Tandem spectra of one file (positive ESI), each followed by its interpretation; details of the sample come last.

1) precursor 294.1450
135.0914 (98) = C8H11N2+ (C6H9NO4 lost)
147.0915 (999) = C9H11N2+ (C5H9NO4 lost)
149.1072 (46) = C9H13N2+ (C5H7NO4 lost)
165.1021 (984) = C9H13N2O+ (C5H7NO3 lost)
276.1350 (45)
294.1459 (107) = C14H20N3O4+ (precursor)
Annotation: Ion formula probably C14H20N3O4+. Estimated probability 0.51. Elutes at 2.6 min.

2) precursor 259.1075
55.9343 (48)
56.0494 (79) = C3H6N+
84.0441 (354) = C4H6NO+ (C10H9NO2 lost)
91.0543 (42) = C7H7+ (C7H8N2O3 lost)
100.0753 (55) = C5H10NO+ (C9H5NO2 lost)
120.0806 (877) = C8H10N+ (C6H5NO3 lost)
130.0648 (121) = C9H8N+ (C5H7NO3 lost)
131.0728 (999) = C9H9N+•
156.1351 (30)
173.9854 (34)
186.0920 (44) = C12H12NO+ (C2H3NO2 lost)
218.9988 (39)
259.1112 (42)
Annotation: Ion formula probably C14H15N2O3+. Estimated probability 0.66. Elutes at 2.6 min.

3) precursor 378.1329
72.0440 (134) = C3H6NO+
72.0805 (170) = C4H10N+
84.0441 (359) = C4H6NO+
100.0391 (437) = C4H6NO2+
102.0548 (259) = C4H8NO2+
104.0525 (526) = C4H10NS+
122.0600 (255) = C7H8NO+
130.0497 (362) = C5H8NO3+
133.0317 (572) = C5H9O2S+
150.0583 (999) = C5H12NO2S+
167.0817 (147) = C8H11N2O2+
168.0655 (403) = C8H10NO3+
216.0693 (333) = C9H14NO3S+ (C5H10N2O4 lost)
279.1018 (240)
Annotation: Ion C14H24N3O7S+, likely [M+H]+ of C14H23N3O7S; structure open. Likely class: Carboxylic acids and derivatives. Estimated probability 0.98. Elutes at 2.6 min.
Chance of each structure for C14H23N3O7S [M+H]+: CSCCC(NC(=O)CCC(NC(=O)CNC(C)=O)C(=O)O)C(=O)O (in silico), p=19%; not listed, p=81%

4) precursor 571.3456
84.0805 (954) = C5H10N+
122.9712 (45)
126.0911 (982) = C7H12NO+
129.1024 (253) = C6H13N2O+
171.1137 (154)
185.1281 (68) = C9H17N2O2+
189.1232 (593) = C8H17N2O3+
204.8845 (51)
213.1236 (999) = C10H17N2O3+
218.7716 (51)
311.1225 (143) = C14H19N2O6+
341.2189 (107)
359.2291 (659) = C16H31N4O5+
383.2300 (284) = C20H33NO6+•
Annotation: Ion C26H47N6O8+, likely [M+H]+ of C26H46N6O8; structure open. Estimated probability 1.00. Elutes at 2.6 min.
Chance of each structure for C26H46N6O8 [M+H]+: CC(=O)NCCCCC(NC(=O)C(CCCCNC(C)=O)NC(=O)C(CCCCNC(C)=O)NC(C)=O)C(=O)O, p=49%; 2,6-bis(2,6-diacetamidohexanoylamino)hexanoic acid, CC(=O)NCCCCC(NC(C)=O)C(=O)NCCCCC(NC(=O)C(CCCCNC(C)=O)NC(C)=O)C(=O)O, p=6%; not listed, p=45%

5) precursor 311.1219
140.0685 (50) = C5H11NNaO2+ (C7H9NO4 lost)
152.0318 (50) = C5H7NNaO3+ (C7H13NO3 lost)
194.0424 (178) = C7H9NNaO4+ (C5H11NO2 lost)
212.0532 (999) = C7H11NNaO5+ (C5H9NO lost)
311.1219 (252) = C12H20N2NaO6+ (precursor)
Annotation: Ion C12H20N2NaO6+, likely [M+Na]+ of C12H20N2O6; structure open. Likely class: Carboxylic acids and derivatives. Estimated probability 0.99. Elutes at 2.6 min.
Chance of each structure for C12H20N2O6 [M+Na]+: CC(=O)NC(CCC(=O)NC(C(=O)O)C(C)C)C(=O)O (in silico), p=19%; CCCC(NC(=O)CCC(NC(C)=O)C(=O)O)C(=O)O, p=8%; not listed, p=73%

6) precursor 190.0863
73.0281 (86)
117.0698 (88) = C9H9+ (C2H3NO2 lost)
118.0650 (461) = C8H8N+ (C3H4O2 lost)
130.0650 (999) = C9H8N+ (C2H4O2 lost)
131.0729 (32)
132.0806 (62) = C9H10N+ (C2H2O2 lost)
143.0730 (57)
144.0807 (803) = C10H10N+ (CH2O2 lost)
160.0757 (39) = C10H10NO+ (CH2O lost)
162.0550 (220)
172.0758 (77) = C11H10NO+ (H2O lost)
190.0865 (37) = C11H12NO2+ (precursor)
Annotation: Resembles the [M+H]+ spectrum of Indolelactic acid (O=C(O)C(O)Cc1c[nH]c2ccccc12, m/z 206.0812); the precursor differs by -O. Likely C11H11NO2, observed as [M+H]+. Treat the relationship as a lead only. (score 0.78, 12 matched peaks). Elutes at 2.6 min.

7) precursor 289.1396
72.0806 (836) = C4H10N+
84.0443 (429) = C4H6NO+
118.0862 (172) = C5H12NO2+ (C7H9NO4 lost)
130.0498 (999) = C5H8NO3+ (C7H13NO3 lost)
138.0914 (58) = C8H12NO+ (C4H9NO5 lost)
156.1019 (165) = C8H14NO2+ (C4H7NO4 lost)
184.0969 (213) = C9H14NO3+ (C3H7NO3 lost)
Annotation: Ion C12H21N2O6+, likely [M+H]+ of C12H20N2O6; structure open. Likely class: Carboxylic acids and derivatives. Estimated probability 1.00. Elutes at 2.7 min.
Chance of each structure for C12H20N2O6 [M+H]+: CC(=O)NC(CCC(=O)NC(C(=O)O)C(C)C)C(=O)O (in silico), p=22%; not listed, p=78%

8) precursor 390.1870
69.0696 (59) = C5H9+
84.0441 (779) = C4H6NO+
86.0961 (999) = C5H12N+
102.0546 (63)
130.0496 (317) = C5H8NO3+
132.1017 (498) = C6H14NO2+
148.0602 (116)
170.1176 (199) = C9H16NO2+
198.1122 (328) = C10H16NO3+ (C6H12N2O5 lost)
223.0714 (55)
241.0820 (180)
259.0927 (95) = C10H15N2O6+ (C6H13NO2 lost)
326.1711 (84) = C15H24N3O5+ (CH2O2 + H2O lost)
372.1766 (86)
Annotation: Level 3: related to the [M+H]+ ion of gamma-Glutamylleucine, CC(C)CC(NC(=O)CCC(N)C(=O)O)C(=O)O, with +C5H7NO3 (+129.0426 Da). Formula C16H27N3O8, [M+H]+. The link is tentative. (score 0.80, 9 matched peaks). Elutes at 2.7 min.

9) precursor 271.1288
56.0497 (50) = C3H6N+
72.0810 (999) = C4H10N+ (C8H9NO5 lost)
84.0447 (387) = C4H6NO+ (C8H13NO4 lost)
86.0968 (48) = C5H12N+ (C7H7NO5 lost)
130.0506 (685) = C5H8NO3+ (C7H11NO2 lost)
138.0923 (84)
156.1028 (237)
183.1144 (30)
184.0982 (156)
Annotation: Ion formula C12H19N2O5+; adduct and structure open. Another ion of the same compound would help confirm this. Estimated probability 0.98. Elutes at 2.7 min.

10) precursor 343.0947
70.0650 (132) = C4H8N+
86.0964 (32)
152.0316 (57) = C5H7NNaO3+ (C7H13NO3S lost)
155.0814 (41) = C7H11N2O2+ (C5H9NaO4S lost)
172.0403 (82) = C5H11NNaO2S+ (C7H9NO4 lost)
194.0422 (191) = C7H9NNaO4+ (C5H11NO2S lost)
212.0530 (999) = C7H11NNaO5+ (C5H9NOS lost)
229.1540 (42)
343.0932 (237) = C12H20N2NaO6S+ (precursor)
Annotation: Ion C12H20N2NaO6S+, likely [M+Na]+ of C12H20N2O6S; structure open. Likely class: Carboxylic acids and derivatives. Estimated probability 0.99. Elutes at 2.7 min.
Chance of each structure for C12H20N2O6S [M+Na]+: CSCCC(NC(=O)CCC(NC(C)=O)C(=O)O)C(=O)O (in silico), p=20%; CSCCC(NC(=O)C(CCC(=O)O)NC(C)=O)C(=O)O (in silico), p=3%; not listed, p=77%

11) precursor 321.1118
61.0107 (61) = C2H5S+
84.0443 (305) = C4H6NO+
102.0549 (30)
104.0528 (244) = C4H10NS+
122.0600 (87) = C7H8NO+ (C5H13NO5S lost)
130.0498 (999) = C5H8NO3+ (C7H13NO3S lost)
133.0318 (180) = C5H9O2S+ (C7H12N2O4 lost)
150.0583 (189) = C5H12NO2S+ (C7H9NO4 lost)
168.0655 (127) = C8H10NO3+ (C4H11NO3S lost)
216.0689 (81) = C9H14NO3S+ (C3H7NO3 lost)
Annotation: Ion C12H21N2O6S+, likely [M+H]+ of C12H20N2O6S; structure open. Likely class: Carboxylic acids and derivatives. Estimated probability 1.00. Elutes at 2.7 min.
Chance of each structure for C12H20N2O6S [M+H]+: CSCCC(NC(=O)CCC(NC(C)=O)C(=O)O)C(=O)O (in silico), p=22%; not listed, p=78%

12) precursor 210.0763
57.0334 (66) = C3H5O+ (C7H7NO3 lost)
80.0492 (999) = C5H6N+ (C5H6O4 lost)
85.0282 (354) = C4H5O2+ (C6H7NO2 lost)
105.0571 (67)
106.0649 (66) = C7H8N+ (C3H4O4 lost)
118.0650 (655) = C8H8N+ (C2H4O4 lost)
134.0599 (95) = C8H8NO+ (C2H4O3 lost)
136.0757 (76) = C8H10NO+ (C2H2O3 lost)
146.0601 (30)
164.0707 (106) = C9H10NO2+ (CH2O2 lost)
180.0657 (52) = C9H10NO3+ (CH2O lost)
Annotation: Ion formula C10H12NO4+; adduct and structure open. Estimated probability 1.00. Elutes at 2.7 min.

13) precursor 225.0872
56.0494 (61) = C3H6N+ (C7H7NO4 lost)
70.0648 (170) = C4H8N+ (C6H5NO4 lost)
84.0441 (999) = C4H6NO+ (C6H7NO3 lost)
84.0806 (101) = C5H10N+ (C5H3NO4 lost)
86.0598 (261) = C4H8NO+ (C6H5NO3 lost)
86.0961 (829)
100.1119 (74)
114.0916 (71)
133.0759 (305) = C8H9N2+ (C2H4O4 lost)
134.0966 (67) = C9H12N+ (CHNO4 lost)
137.0710 (67) = C7H9N2O+ (C3H4O3 lost)
179.0815 (134) = C9H11N2O2+ (CH2O2 lost)
179.1186 (92)
207.0761 (173) = C10H11N2O3+ (H2O lost)
Annotation: Ion formula C10H13N2O4+; adduct and structure open. Estimated probability 0.99. Elutes at 2.7 min.

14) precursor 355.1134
84.0442 (66) = C4H6NO+
96.0442 (193) = C5H6NO+
106.0650 (41) = C7H8N+
130.0496 (87) = C5H8NO3+
134.0598 (999) = C8H8NO+
135.0446 (47) = C8H7O2+
162.0548 (651) = C9H8NO2+ (C6H11NO6 lost)
179.0820 (48) = C9H11N2O2+ (C6H8O6 lost)
180.0656 (704) = C9H10NO3+ (C6H9NO5 lost)
208.0606 (267) = C10H10NO4+ (C5H9NO4 lost)
225.0873 (125) = C10H13N2O4+ (C5H6O4 lost)
263.1043 (71)
291.0987 (35)
309.1082 (161) = C14H17N2O6+ (CH2O2 lost)
Annotation: Ion formula probably C15H19N2O8+. Estimated probability 0.63. Elutes at 2.7 min.

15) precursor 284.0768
84.0442 (243) = C4H6NO+
84.0807 (53) = C5H10N+ (C7H4O7 lost)
85.0282 (104) = C4H5O2+ (C8H9NO5 lost)
102.0549 (52) = C4H8NO2+ (C8H6O5 lost)
108.0442 (109) = C6H6NO+ (C6H8O6 lost)
109.0283 (97) = C6H5O2+ (C6H9NO5 lost)
130.0650 (127) = C9H8N+ (C3H6O7 lost)
136.0392 (160) = C7H6NO2+ (C5H8O5 lost)
137.0233 (51) = C7H5O3+ (C5H9NO4 lost)
154.0496 (123) = C7H8NO3+ (C5H6O4 lost)
155.0337 (999) = C7H7O4+ (C5H7NO3 lost)
182.0450 (88) = C8H8NO4+ (C4H6O3 lost)
192.0659 (83) = C10H10NO3+ (C2H4O4 lost)
238.0699 (57) = C11H12NO5+ (CH2O2 lost)
Annotation: Ion C12H14NO7+, likely [M+H]+ of C12H13NO7; structure open. Likely class: Carboxylic acids and derivatives. Estimated probability 0.89. Elutes at 2.7 min.

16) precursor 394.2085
72.0804 (66) = C4H10N+
79.0640 (49)
86.0964 (55) = C5H12N+
110.0712 (390) = C5H8N3+
136.1133 (46)
152.0817 (719) = C7H10N3O+
180.0768 (999) = C8H10N3O2+
208.8953 (49)
245.1141 (45)
279.1441 (157) = C13H19N4O3+ (C5H9NO2 lost)
Annotation: Ion C18H28N5O5+, likely [M+H]+ of C18H27N5O5; structure open. Estimated probability 0.98. Elutes at 2.7 min.
Chance of each structure for C18H27N5O5 [M+H]+: CC(=O)NC(Cc1cnc[nH]1)C(=O)NC(C(=O)N1CCCC1C(=O)O)C(C)C (in silico), p=13%; not listed, p=87%

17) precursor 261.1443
69.0697 (39)
70.0650 (433) = C4H8N+ (C7H13NO5 lost)
84.0443 (454) = C4H6NO+ (C7H15NO4 lost)
86.0962 (999) = C5H12N+ (C6H9NO5 lost)
98.0599 (153) = C5H8NO+ (C6H13NO4 lost)
107.0490 (199) = C7H7O+ (C4H14N2O4 lost)
113.0709 (34)
119.0491 (35)
130.0499 (85) = C5H8NO3+ (C6H13NO2 lost)
132.1019 (152) = C6H14NO2+ (C5H7NO3 lost)
136.0757 (388) = C8H10NO+ (C3H11NO4 lost)
154.0737 (36)
155.0815 (55) = C7H11N2O2+ (C4H10O3 lost)
198.1125 (62) = C10H16NO3+ (CH5NO2 lost)
Annotation: Ion formula C11H21N2O5+; adduct and structure open. Likely class: Carboxylic acids and derivatives. Estimated probability 0.99. Elutes at 2.7 min.

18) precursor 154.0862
55.0180 (293) = C3H3O+ (C5H9NO lost)
55.0544 (634) = C4H7+ (C4H5NO2 lost)
70.0652 (235) = C4H8N+ (C4H4O2 lost)
71.9405 (342)
72.0446 (387) = C3H6NO+ (C5H6O lost)
72.0810 (933) = C4H10N+ (C4H2O2 lost)
81.0337 (202) = C5H5O+ (C3H7NO lost)
84.0446 (128) = C4H6NO+ (C4H6O lost)
100.0397 (999) = C4H6NO2+ (C4H6 lost)
108.0812 (248) = C7H10N+ (CH2O2 lost)
109.0290 (163) = C6H5O2+ (C2H7N lost)
126.0919 (123) = C7H12NO+ (CO lost)
137.0242 (265)
154.0872 (147) = C8H12NO2+ (precursor)
Annotation: Ion formula C8H12NO2+; adduct and structure open. Possibly formed in the source. Estimated probability 0.99. Elutes at 2.8 min.

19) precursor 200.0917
55.0177 (150) = C3H3O+ (C6H11NO3 lost)
55.0541 (258) = C4H7+ (C5H7NO4 lost)
55.9342 (199)
59.0489 (113) = C3H7O+ (C6H7NO3 lost)
72.0441 (163) = C3H6NO+ (C6H8O3 lost)
72.0805 (470) = C4H10N+ (C5H4O4 lost)
72.9368 (50)
84.0441 (72) = C4H6NO+ (C5H8O3 lost)
96.9607 (41)
100.0391 (999) = C4H6NO2+ (C5H8O2 lost)
101.0230 (43) = C4H5O3+ (C5H9NO lost)
126.0915 (45) = C7H12NO+ (C2H2O3 lost)
128.9506 (71)
154.0861 (237) = C8H12NO2+ (CH2O2 lost)
Annotation: Ion formula C9H14NO4+; adduct and structure open. Likely class: Carboxylic acids and derivatives. Estimated probability 1.00. Elutes at 2.8 min.

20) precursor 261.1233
70.0648 (999) = C4H8N+ (C10H9NO3 lost)
84.0442 (329)
86.0962 (732)
98.0599 (324) = C5H8NO+ (C9H9NO2 lost)
107.0490 (445) = C7H7O+ (C7H10N2O2 lost)
113.0709 (76) = C5H9N2O+ (C9H8O2 lost)
119.0491 (83) = C8H7O+ (C6H10N2O2 lost)
120.0808 (80)
130.0498 (67)
132.1019 (109)
136.0757 (870) = C8H10NO+ (C6H7NO2 lost)
154.0738 (72)
155.0816 (128) = C7H11N2O2+ (C7H6O lost)
261.1243 (75) = C14H17N2O3+ (precursor)
Annotation: C14H16N2O3, [M+H]+: cyclo(tyrosyl-prolyl) or an isomer (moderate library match). O=C1C(Cc2ccc(O)cc2)N=C(O)C2CCCN12. Compound class: Organic acids and derivatives / Carboxylic acids and derivatives. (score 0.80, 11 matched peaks). Elutes at 2.8 min.

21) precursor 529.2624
84.0441 (257) = C4H6NO+
169.0608 (256) = C7H9N2O3+
185.0921 (999) = C8H13N2O3+
186.0874 (318) = C7H12N3O3+
213.0872 (685)
242.1503 (444) = C11H20N3O3+
243.1341 (399)
252.0980 (363) = C11H14N3O4+
260.1610 (198) = C11H22N3O4+
270.1089 (449) = C11H16N3O5+
283.1398 (293) = C12H19N4O4+
287.1359 (519) = C13H21NO6+•
398.1681 (690)
529.2636 (178) = C22H37N6O9+ (precursor)
Annotation: Ion C22H37N6O9+, likely [M+H]+ of C22H36N6O9; structure open. Likely class: Carboxylic acids and derivatives. Estimated probability 1.00. Elutes at 2.8 min.

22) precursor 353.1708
69.0334 (55) = C4H5O+
70.0651 (54) = C4H8N+
84.0445 (45) = C4H6NO+
84.0806 (57) = C5H10N+
105.0697 (35)
159.0918 (126) = C10H11N2+ (C7H14O6 lost)
177.0665 (130) = C9H9N2O2+ (C8H16O4 lost)
181.9864 (35)
201.1024 (999) = C12H13N2O+ (C5H12O5 lost)
212.1110 (39)
219.1131 (442) = C12H15N2O2+ (C5H10O4 lost)
223.0712 (122) = C10H11N2O4+ (C7H14O2 lost)
335.1614 (176)
353.1715 (878) = C17H25N2O6+ (precursor)
Annotation: Ion C17H25N2O6+, likely [M+H]+ of C17H24N2O6; structure open. Estimated probability 0.91. Elutes at 2.8 min.

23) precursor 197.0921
55.0540 (90) = C4H7+ (C5H6N2O3 lost)
70.0653 (999) = C4H8N+ (C5H5NO3 lost)
72.0809 (713) = C4H10N+ (C5H3NO3 lost)
72.9373 (93)
84.0446 (134) = C4H6NO+ (C5H7NO2 lost)
98.0605 (247) = C5H8NO+ (C4H5NO2 lost)
109.0763 (127) = C6H9N2+ (C3H4O3 lost)
113.9637 (92)
124.1130 (137)
132.9588 (168)
137.0716 (114) = C7H9N2O+ (C2H4O2 lost)
151.0877 (230)
169.1341 (83)
179.0820 (118) = C9H11N2O2+ (H2O lost)
Annotation: Ion formula C9H13N2O3+; adduct and structure open. Estimated probability 0.99. Elutes at 2.8 min.

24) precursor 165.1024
79.0541 (113) = C6H7+ (C3H6N2O lost)
100.9521 (63)
110.0601 (38)
118.9631 (103)
120.0810 (42) = C8H10N+ (CH3NO lost)
122.0837 (76)
132.0683 (273) = C8H8N2+•
133.0763 (53) = C8H9N2+ (CH4O lost)
134.0841 (65)
135.0917 (849) = C8H11N2+ (CH2O lost)
141.9789 (68)
145.0760 (48)
147.0918 (999) = C9H11N2+ (H2O lost)
165.1025 (408) = C9H13N2O+ (precursor)
Annotation: Ion formula C9H13N2O+; adduct and structure open. Estimated probability 1.00. Elutes at 2.8 min.

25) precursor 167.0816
80.0491 (36)
81.0444 (54) = C4H5N2+ (C4H6O2 lost)
84.9593 (54)
108.0679 (303) = C6H8N2+•
121.0758 (999) = C7H9N2+ (CH2O2 lost)
122.0836 (597) = C7H10N2+•
123.0915 (63) = C7H11N2+ (CO2 lost)
149.0709 (89) = C8H9N2O+ (H2O lost)
167.0815 (465) = C8H11N2O2+ (precursor)
Annotation: Ion C8H11N2O2+, likely [M+H]+ of C8H10N2O2; structure open. Estimated probability 0.99. Elutes at 2.8 min.

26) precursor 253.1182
55.0175 (58) = C3H3O+ (C9H14N2O3 lost)
96.0806 (181) = C6H10N+ (C6H7NO4 lost)
110.0603 (43) = C6H8NO+ (C6H9NO3 lost)
112.0752 (51) = C6H10NO+ (C6H7NO3 lost)
124.0753 (49) = C7H10NO+ (C5H7NO3 lost)
149.0712 (118) = C8H9N2O+ (C4H8O3 lost)
150.0791 (69)
181.0975 (263) = C9H13N2O2+ (C3H4O2 lost)
207.1131 (929) = C11H15N2O2+ (CH2O2 lost)
207.1334 (79)
225.0875 (272) = C10H13N2O4+ (C2H4 lost)
235.1082 (999) = C12H15N2O3+ (H2O lost)
253.1189 (195) = C12H17N2O4+ (precursor)
Annotation: Ion C12H17N2O4+, likely [M+H]+ of C12H16N2O4; structure open. Estimated probability 0.94. Elutes at 2.8 min.
Chance of each structure for C12H16N2O4 [M+H]+: 3-ethyl-2,5-pyrazinedipropanoic acid, CCc1nc(CCC(=O)O)cnc1CCC(=O)O, p=25%; Cc1nc(CCC(=O)O)c(C)nc1CCC(=O)O, p=5%; 2-cyclobutyl-5-morpholin-4-yl-1,3-oxazole-4-carboxylic acid, O=C(O)c1nc(C2CCC2)oc1N1CCOCC1, p=3%; not listed, p=67%

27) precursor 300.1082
85.0283 (35)
124.0757 (168) = C7H10NO+ (C6H8O6 lost)
125.0597 (33)
134.0964 (41) = C9H12N+ (C4H6O7 lost)
152.0706 (385) = C8H10NO2+ (C5H8O5 lost)
162.0913 (362) = C10H12NO+ (C3H6O6 lost)
170.0813 (42) = C8H12NO3+ (C5H6O4 lost)
180.1022 (75) = C10H14NO2+ (C3H4O5 lost)
190.0863 (723) = C11H12NO2+ (C2H6O5 lost)
208.0968 (999) = C11H14NO3+ (C2H4O4 lost)
218.0812 (45) = C12H12NO3+ (CH6O4 lost)
236.0919 (409) = C12H14NO4+ (CH2O2 + H2O lost)
254.1024 (207) = C12H16NO5+ (CH2O2 lost)
282.0977 (33)
Annotation: Ion C13H18NO7+, likely [M+H]+ of C13H17NO7; structure open. Likely class: Carboxylic acids and derivatives. Estimated probability 0.93. Elutes at 2.8 min.

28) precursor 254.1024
79.0539 (108) = C6H7+ (C6H9NO5 lost)
81.0696 (101) = C6H9+ (C6H7NO5 lost)
82.0285 (77) = C4H4NO+ (C8H12O4 lost)
85.0282 (156) = C4H5O2+ (C8H11NO3 lost)
124.0755 (599) = C7H10NO+ (C5H6O4 lost)
125.0595 (84) = C7H9O2+ (C5H7NO3 lost)
134.0963 (354) = C9H12N+ (C3H4O5 lost)
135.0439 (77) = C8H7O2+ (C4H9NO3 lost)
152.0704 (556) = C8H10NO2+ (C4H6O3 lost)
162.0913 (935) = C10H12NO+ (C2H4O4 lost)
180.1019 (307) = C10H14NO2+ (C2H2O3 lost)
190.0863 (955) = C11H12NO2+ (CH2O2 + H2O lost)
208.0969 (999) = C11H14NO3+ (CH2O2 lost)
236.0923 (107) = C12H14NO4+ (H2O lost)
Annotation: Ion formula C12H16NO5+; adduct and structure open. Estimated probability 1.00. Elutes at 2.8 min.

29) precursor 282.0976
85.0283 (82) = C4H5O2+ (C9H11NO4 lost)
107.0486 (86) = C7H7O+ (C6H9NO5 lost)
124.0754 (359) = C7H10NO+ (C6H6O5 lost)
134.0962 (270) = C9H12N+ (C4H4O6 lost)
135.0442 (73) = C8H7O2+ (C5H9NO4 lost)
152.0703 (587) = C8H10NO2+ (C5H6O4 lost)
162.0912 (838) = C10H12NO+ (C3H4O5 lost)
180.1020 (112) = C10H14NO2+ (C3H2O4 lost)
190.0862 (999) = C11H12NO2+ (C2H4O4 lost)
208.0969 (801) = C11H14NO3+ (C2H2O3 lost)
209.1295 (75)
218.0815 (64) = C12H12NO3+ (CH2O2 + H2O lost)
236.0919 (291) = C12H14NO4+ (CH2O2 lost)
254.1013 (77) = C12H16NO5+ (CO lost)
Annotation: Ion formula C13H16NO6+; adduct and structure open. Likely class: Carboxylic acids and derivatives. Estimated probability 0.99. Elutes at 2.9 min.

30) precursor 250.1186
80.0493 (99) = C5H6N+ (C7H10N2O3 lost)
84.0443 (48) = C4H6NO+ (C8H10N2O2 lost)
121.0760 (500) = C7H9N2+ (C5H7NO3 lost)
123.0916 (999) = C7H11N2+ (C5H5NO3 lost)
134.0966 (55) = C9H12N+ (C3H4N2O3 lost)
135.1000 (124)
139.0867 (561) = C7H11N2O+ (C5H5NO2 lost)
204.1137 (98) = C11H14N3O+ (CH2O2 lost)
250.1191 (177) = C12H16N3O3+ (precursor)
Annotation: Ion formula probably C12H16N3O3+. Estimated probability 0.78. Elutes at 2.9 min.

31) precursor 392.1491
84.0442 (178) = C4H6NO+
86.0597 (140) = C4H8NO+
86.0962 (179) = C5H12N+
102.0546 (98) = C4H8NO2+
104.0527 (339) = C4H10NS+
122.0596 (99) = C7H8NO+
130.0495 (170) = C5H8NO3+
133.0317 (552) = C5H9O2S+
149.0233 (111) = C8H5O3+
150.0583 (999) = C5H12NO2S+
168.0657 (188) = C8H10NO3+
188.0706 (146) = C11H10NO2+
216.0690 (172) = C9H14NO3S+ (C6H12N2O4 lost)
279.1016 (287) = C10H19N2O5S+ (C5H7NO2 lost)
Annotation: Ion C15H26N3O7S+, likely [M+H]+ of C15H25N3O7S; structure open. Likely class: Carboxylic acids and derivatives. Estimated probability 0.95. Elutes at 2.9 min.
Chance of each structure for C15H25N3O7S [M+H]+: CSCCC(NC(=O)CCC(NC(=O)C(C)NC(C)=O)C(=O)O)C(=O)O (in silico), p=16%; not listed, p=84%

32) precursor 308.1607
133.0760 (31)
135.0917 (135) = C8H11N2+ (C7H11NO4 lost)
161.1073 (804) = C10H13N2+ (C5H9NO4 lost)
179.1179 (999) = C10H15N2O+ (C5H7NO3 lost)
308.1606 (119) = C15H22N3O4+ (precursor)
Annotation: Ion formula probably C15H22N3O4+. Estimated probability 0.56. Elutes at 2.9 min.

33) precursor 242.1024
70.0648 (48) = C4H8N+ (C7H8O5 lost)
112.0755 (39)
122.0962 (373) = C8H12N+ (C3H4O5 lost)
150.0913 (999) = C9H12NO+ (C2H4O4 lost)
178.0866 (84) = C10H12NO2+ (CH2O2 + H2O lost)
196.0970 (115) = C10H14NO3+ (CH2O2 lost)
Annotation: Ion C11H16NO5+, likely [M+H]+ of C11H15NO5; structure open. Likely class: Carboxylic acids and derivatives. Estimated probability 0.92. Elutes at 2.9 min.
Chance of each structure for C11H15NO5 [M+H]+: 2-(4-ethenyl-2-oxopyrrolidin-1-yl)pentanedioic acid, C=CC1CC(=O)N(C(CCC(=O)O)C(=O)O)C1, p=14%; O=C(O)C1CCC(=O)N1C1(C(=O)O)CCCC1 (in silico), p=6%; not listed, p=80%

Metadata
Organism: Amycolatopsis japonicum
MS platform: Orbitrap ID-X
Study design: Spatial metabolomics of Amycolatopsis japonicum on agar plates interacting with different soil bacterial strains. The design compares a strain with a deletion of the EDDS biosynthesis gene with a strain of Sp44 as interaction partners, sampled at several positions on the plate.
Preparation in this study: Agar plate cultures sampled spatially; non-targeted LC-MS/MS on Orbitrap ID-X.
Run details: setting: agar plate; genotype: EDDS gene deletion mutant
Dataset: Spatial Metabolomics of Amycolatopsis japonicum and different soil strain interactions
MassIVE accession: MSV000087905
